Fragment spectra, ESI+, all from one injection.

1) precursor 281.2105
252.8392,0.02
231.7670,0.02
155.0688,0.06
127.0759,0.17 "C7H11O2+"
109.0648,0.36 "C7H9O+"
85.1012,0.18 "C6H13+"
81.0699,0.49 "C6H9+"
71.0858,1.00 "C5H11+"
57.0702,0.89 "C4H9+"
43.0551,0.84 "C3H7+"
Result: Composition C17H29O3+; not identified further. Confidence 0.99. RT 3886 s.

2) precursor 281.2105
155.0688,0.08
127.0738,0.21
109.0655,0.33 "C7H9O+"
107.0853,0.02
85.1012,0.17 "C6H13+"
83.0865,0.03
81.0695,0.43 "C6H9+"
71.0855,1.00 "C5H11+"
57.0705,0.85 "C4H9+"
43.0547,0.52 "C3H7+"
Result: Composition C17H29O3+; not identified further. Confidence 0.99. RT 3887 s.

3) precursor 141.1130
141.1141,0.13 "C6H13N4+ (precursor)"
112.0865,0.40 "C5H10N3+ (CH3N lost)"
108.9627,0.01
85.0756,0.60 "C4H9N2+ (C2H4N2 lost)"
85.0218,0.01
83.0826,0.01
83.0581,0.12
72.9381,0.06
71.0861,0.01
71.0604,0.13 "C3H7N2+ (C3H6N2 lost)"
60.0593,0.01
58.0650,0.28 "C3H8N+ (C3H5N3 lost)"
44.0499,0.54 "C2H6N+ (C4H7N3 lost)"
42.0646,0.03
42.0341,1.00 "C2H4N+ (C4H9N3 lost)"
Result: Neutral formula C6H12N4 ([M+H]+); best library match Methenamine, SMILES C1N2CN3CN1CN(C2)C3. Belongs to Organoheterocyclic compounds > Triazinanes. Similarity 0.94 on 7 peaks. RT 3891 s.

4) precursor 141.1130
141.1130,0.07 "C6H13N4+ (precursor)"
112.1324,0.01
112.0868,0.44 "C5H10N3+ (CH3N lost)"
96.9269,0.06
85.1097,0.02
85.0753,0.44 "C4H9N2+ (C2H4N2 lost)"
81.0335,0.11
71.1006,0.01
71.0607,0.48 "C3H7N2+ (C3H6N2 lost)"
69.0647,0.01
69.0445,0.07 "C3H5N2+ (C3H8N2 lost)"
58.0641,0.16 "C3H8N+ (C3H5N3 lost)"
56.9415,0.04
44.0486,0.14 "C2H6N+ (C4H7N3 lost)"
42.0694,0.01
42.0580,0.05
42.0345,1.00 "C2H4N+ (C4H9N3 lost)"
Result: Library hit: Methenamine; C6H12N4; [M+H]+; C1N2CN3CN(C2)CN1C3. Isomers are not excluded. Class: Organoheterocyclic compounds / Triazinanes. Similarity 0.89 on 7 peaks. RT 3893 s.

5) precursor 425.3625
281.2112,0.01 "C17H29O3+ (*C(=O)C1CCCCC1C(=O)OCCCCCCC(C)C)"
155.0704,0.80 "C8H11O3+"
127.1485,0.03 "C9H19+ (*CCCCCCC(C)C)"
127.0756,0.16 "C7H11O2+"
109.0652,0.14 "C7H9O+"
85.1014,0.48 "C6H13+ (*CCCC(C)C)"
81.0703,0.14 "C6H9+"
71.0860,1.00 "C5H11+ (*CCC(C)C)"
57.0705,0.55 "C4H9+ (*CC(C)C)"
43.0549,0.06
Result: Level 2: DINCH | C26H48O4 | [M+H]+ | C1(C(=O)OCCCCCCC(C)C)CCCCC1C(=O)OCCCCCCC(C)C. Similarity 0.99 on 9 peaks. RT 3905 s.

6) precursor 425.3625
155.0704,0.81 "C8H11O3+"
127.1486,0.03 "C9H19+ (*CCCCCCC(C)C)"
127.0755,0.16 "C7H11O2+"
109.0649,0.13 "C7H9O+"
85.1015,0.46 "C6H13+ (*CCCC(C)C)"
81.0699,0.12 "C6H9+"
71.0861,1.00 "C5H11+ (*CCC(C)C)"
57.0706,0.56 "C4H9+ (*CC(C)C)"
43.0551,0.07
Result: Level 2: DINCH | C26H48O4 | [M+H]+ | CC(C)CCCCCCOC(=O)C1CCCCC1C(=O)OCCCCCCC(C)C A positional isomer or stereoisomer could give the same spectrum. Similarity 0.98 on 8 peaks. RT 3906 s.

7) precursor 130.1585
130.1576,0.32 "C8H20N+ (precursor)"
59.0257,0.15
57.9426,0.12
57.0706,1.00 "C4H9+ (C4H11N lost)"
56.0878,0.03
56.0504,0.20
41.0375,0.19 "C3H5+ (C5H15N lost)"
Result: Composition C8H20N+; not identified further. Class: Organonitrogen compounds. Confidence 1.00. RT 3909 s.

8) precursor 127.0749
109.0638,0.10 "C7H9O+ (H2O lost)"
98.9612,0.02
85.0494,0.06
81.0695,1.00 "C6H9+ (CH2O2 lost)"
79.0541,0.39 "C6H7+ (CH4O2 lost)"
67.0506,0.09
65.0314,0.10
57.9344,0.07
57.0672,0.02
55.0548,0.08 "C4H7+ (C3H4O2 lost)"
53.0377,0.05 "C4H5+ (C3H6O2 lost)"
43.0547,0.79 "C3H7+ (C4H4O2 lost)"
43.0158,0.02
41.0394,0.20 "C3H5+ (C4H6O2 lost)"
Result: Composition C7H11O2+; not identified further. Confidence 1.00. May be an in-source fragment of scan 6. RT 3910 s.

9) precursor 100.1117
100.1106,0.09
55.0537,1.00 "C4H7+ (C2H7N lost)"
44.0492,0.35 "C2H6N+ (C4H8 lost)"
43.0692,0.02
43.0435,0.38
41.0379,0.13 "C3H5+ (C3H9N lost)"
Result: C6H14N+; most likely C6H13N as [M+H]+. No structure assigned. Confidence 0.96. RT 3914 s.
Candidates for C6H13N [M+H]+, with the chance of each: Hexamethyleneimine, C1CCCNCC1: 0.32 | other: 0.68

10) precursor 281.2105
242.8639,0.04
155.1190,0.01
155.0711,0.14 "C8H11O3+"
127.0771,0.15
109.0646,0.10 "C7H9O+"
92.8743,0.01
85.1017,0.38 "C6H13+"
81.0702,0.72 "C6H9+"
71.0861,0.84 "C5H11+"
57.0707,1.00 "C4H9+"
43.0553,0.68 "C3H7+"
41.0394,0.09 "C3H5+"
Result: Composition C17H29O3+; not identified further. Confidence 0.99. RT 3920 s.

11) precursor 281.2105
155.0696,0.14 "C8H11O3+"
127.1015,0.01
127.0755,0.06 "C7H11O2+"
123.0799,0.03
109.0648,0.16 "C7H9O+"
98.0597,0.03
95.0853,0.06 "C7H11+"
93.0716,0.01
85.1014,0.22 "C6H13+"
81.1107,0.02
81.0692,0.84 "C6H9+"
71.0857,0.79 "C5H11+"
57.0698,1.00 "C4H9+"
57.0331,0.03
55.0555,0.03
43.0545,0.81 "C3H7+"
41.0384,0.05 "C3H5+"
Result: Composition C17H29O3+; not identified further. Confidence 0.99. RT 3921 s.

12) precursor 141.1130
141.1136,0.16 "C6H13N4+ (precursor)"
123.0912,0.02
112.0867,0.36 "C5H10N3+ (CH3N lost)"
112.0646,0.07
98.0710,0.19 "C4H8N3+ (C2H5N lost)"
85.0766,0.49 "C4H9N2+ (C2H4N2 lost)"
81.0684,0.05
77.0395,0.03
71.0600,0.14 "C3H7N2+ (C3H6N2 lost)"
59.0590,0.07
58.0648,0.07 "C3H8N+ (C3H5N3 lost)"
44.0499,0.14 "C2H6N+ (C4H7N3 lost)"
42.0704,0.01
42.0348,1.00 "C2H4N+ (C4H9N3 lost)"
41.0382,0.03
Result: Methenamine, C6H12N4, [M+H]+, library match (level 2). SMILES C1N2CN3CN1CN(C2)C3 Stereochemistry is not determined. (Organoheterocyclic compounds / Triazinanes). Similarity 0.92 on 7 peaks. RT 3924 s.

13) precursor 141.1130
141.1129,0.08 "C6H13N4+ (precursor)"
124.0463,0.06
112.0847,0.30
98.0697,0.06
85.1101,0.03
85.0755,0.75 "C4H9N2+ (C2H4N2 lost)"
71.0570,0.02
68.0499,0.13
58.0818,0.01
58.0661,0.01 "C3H8N+ (C3H5N3 lost)"
56.0509,0.08
56.0216,0.06
44.0501,0.38 "C2H6N+ (C4H7N3 lost)"
42.0342,1.00 "C2H4N+ (C4H9N3 lost)"
Result: Putatively Methenamine (C6H12N4, [M+H]+): C1N2CN3CN1CN(C2)C3. Compound class: Triazinanes. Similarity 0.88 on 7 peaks. RT 3925 s.

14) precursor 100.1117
100.1137,0.11
72.9395,0.04
64.9278,0.02
55.0547,0.14 "C4H7+ (C2H7N lost)"
44.0499,1.00 "C2H6N+ (C4H8 lost)"
Result: C6H14N+; most likely C6H13N as [M+H]+. No structure assigned. Confidence 0.94. RT 3926 s.
Candidates for C6H13N [M+H]+, with the chance of each: Cyclohexylamine, NC1CCCCC1: 0.10 | 2-ethyl-3-methylcyclopropan-1-amine, CCC1C(C)C1N: 0.08 | 2,4-dimethylcyclobutan-1-amine, CC1CC(C)C1N: 0.08 | 1,2-dimethylcyclobutan-1-amine, CC1CCC1(C)N: 0.07 | Hexamethyleneimine, C1CCCNCC1: 0.07 | other: 0.60

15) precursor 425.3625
155.0697,0.92 "C8H11O3+"
127.1463,0.04
127.0746,0.17 "C7H11O2+"
109.0644,0.17 "C7H9O+"
85.1009,0.50 "C6H13+ (*CCCC(C)C)"
81.0699,0.12 "C6H9+"
71.0854,1.00 "C5H11+ (*CCC(C)C)"
57.0701,0.51 "C4H9+ (*CC(C)C)"
43.0545,0.07
Result: Neutral formula C26H48O4 ([M+H]+); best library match DINCH, SMILES CC(C)CCCCCCOC(=O)C1CCCCC1C(=O)OCCCCCCC(C)C. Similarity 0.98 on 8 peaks. RT 3938 s.

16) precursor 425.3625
155.0701,0.89 "C8H11O3+"
127.1474,0.04 "C9H19+ (*CCCCCCC(C)C)"
127.0748,0.16 "C7H11O2+"
109.0644,0.14 "C7H9O+"
85.1012,0.48 "C6H13+ (*CCCC(C)C)"
81.0699,0.12 "C6H9+"
71.0857,1.00 "C5H11+ (*CCC(C)C)"
57.0702,0.56 "C4H9+ (*CC(C)C)"
43.0547,0.08
Result: [M+H]+, C26H48O4, CC(C)CCCCCCOC(=O)C1CCCCC1C(=O)OCCCCCCC(C)C, DINCH [level 2]. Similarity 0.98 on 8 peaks. RT 3939 s.

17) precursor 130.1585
102.0339,0.35
88.9480,0.45
57.0701,1.00 "C4H9+ (C4H11N lost)"
41.0379,0.67 "C3H5+ (C5H15N lost)"
Result: Composition C8H20N+; not identified further. Class: Organonitrogen compounds. Confidence 0.99. RT 3945 s.

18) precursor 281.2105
264.1544,0.03
155.0679,0.04
137.0935,0.01
127.0744,0.16 "C7H11O2+"
109.0649,0.14 "C7H9O+"
85.1010,0.31 "C6H13+"
81.1044,0.02
81.0703,0.51 "C6H9+"
71.0855,1.00 "C5H11+"
57.0705,0.57 "C4H9+"
55.0559,0.04
43.0545,0.87 "C3H7+"
41.0385,0.08 "C3H5+"
Result: Composition C17H29O3+; not identified further. Confidence 0.99. RT 3954 s.

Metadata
Organism: Homo sapiens
Instrument: 6545 Q-TOF LC/MS
Sample metadata: blank or medium control
Dataset: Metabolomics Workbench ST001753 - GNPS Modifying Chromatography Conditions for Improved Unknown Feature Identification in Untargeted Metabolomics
